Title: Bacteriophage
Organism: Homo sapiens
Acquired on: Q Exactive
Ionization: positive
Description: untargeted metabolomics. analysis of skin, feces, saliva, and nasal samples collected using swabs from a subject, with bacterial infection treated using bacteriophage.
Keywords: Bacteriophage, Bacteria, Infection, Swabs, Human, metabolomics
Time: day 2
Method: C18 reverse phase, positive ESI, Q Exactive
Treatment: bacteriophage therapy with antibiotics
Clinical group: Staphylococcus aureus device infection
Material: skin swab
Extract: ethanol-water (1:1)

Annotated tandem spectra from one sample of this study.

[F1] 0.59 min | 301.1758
# Minor, <10%
70.0655 [C4H8N+]	72.0812 [C4H10N+]	84.0810 [C5H10N+]	85.0286 [C4H5O2+]	86.0968 [C5H12N+]	99.0807 [C6H11O+]	143.1073 [C8H15O2+]	149.0711 [C8H9N2O+]	158.1181 [C8H16NO2+]	182.0817 [C9H12NO3+]	185.0923 [C8H13N2O3+]	205.1334 [C12H17N2O+ (loss of C2H8O4)]	211.1074 [C10H15N2O3+ (loss of C4H10O2)]	221.1284 [C12H17N2O2+ (loss of C2H8O3)]	283.1330	283.2007	284.1134
# Major, >10%
223.1452 [C12H19N2O2+ (loss of C2H6O3)]	247.1447 [C14H19N2O2+ (loss of 3 H2O)]	265.1544 [C14H21N2O3+ (loss of 2 H2O)]	283.1651 [C14H23N2O4+ (loss of H2O)]	301.1766 [C14H25N2O5+ precursor]
ID: C14H25N2O5+; most likely C14H24N2O5 as [M+H]+. No structure assigned.
Candidates for C14H24N2O5 [M+H]+, with the chance of each: CCC(C)C(O)C(O)c1cnc(CC(O)C(O)CO)cn1: 7%; CCC(O)C(C)C(O)c1cnc(CC(O)C(O)CO)cn1: 4%; CC12CN3CC(C)(CN(C1)C3C(O)C(O)C(O)CO)C2=O: 4%; other: 85%

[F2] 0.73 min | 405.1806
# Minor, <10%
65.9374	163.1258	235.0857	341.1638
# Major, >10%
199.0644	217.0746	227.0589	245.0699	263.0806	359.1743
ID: Not annotated.

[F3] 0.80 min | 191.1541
# Minor, <10%
62.9822	93.0700 [C7H9+ (loss of C5H10N2)]	94.0652 [C6H8N+ (loss of C6H11N)]	108.0811 [C7H10N+ (loss of C5H9N)]	109.0413	110.0969 [C7H12N+ (loss of C5H7N)]	118.0465	120.0811 [C8H10N+ (loss of C4H9N)]	125.0958	127.0516	131.0856 [C10H11+ (loss of C2H8N2)]	148.1121 [C10H14N+ (loss of C2H5N)]	162.0811	163.0755	172.9528	173.0717	174.1286 [C12H16N+ (loss of NH3)]	176.0582
# Major, >10%
84.0810 [C5H10N+]	122.0964 [C8H12N+ (loss of C4H7N)]	171.0855	191.1547 [C12H19N2+ precursor]
ID: Ion formula C12H19N2+; adduct and structure open.

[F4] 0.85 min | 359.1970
# Minor, <10%
94.0653 [C6H8N+]	97.0888	108.0808 [C7H10N+]	258.1136 [C15H16NO3+]
# Major, >10%
82.0653 [C5H8N+]	84.0809 [C5H10N+]	95.0733	96.0809 [C6H10N+]	110.0966 [C7H12N+]	112.1122 [C7H14N+]	120.0808 [C8H10N+]	122.0965 [C8H12N+]	169.0499 [C8H9O4+]	188.1307 [C12H16N2+•]	189.1388 [C12H17N2+]	190.1471 [C12H18N2+•]	191.1547 [C12H19N2+]	217.0745 [C12H11NO3+•]	230.0822 [C13H12NO3+]	327.1711 [C19H23N2O3+ (loss of CH4O)]	341.1876	359.1965 [C20H27N2O4+ precursor]
ID: C20H27N2O4+; most likely C20H26N2O4 as [M+H]+. No structure assigned.

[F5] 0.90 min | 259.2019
# Minor, <10%
242.1759 [C13H24NO3+ (loss of NH3)]
# Major, >10%
72.0812 [C4H10N+]	128.0708 [C6H10NO2+]	259.2019 [C13H27N2O3+ precursor]
ID: C13H27N2O3+; most likely C13H26N2O3 as [M+H]+. No structure assigned.
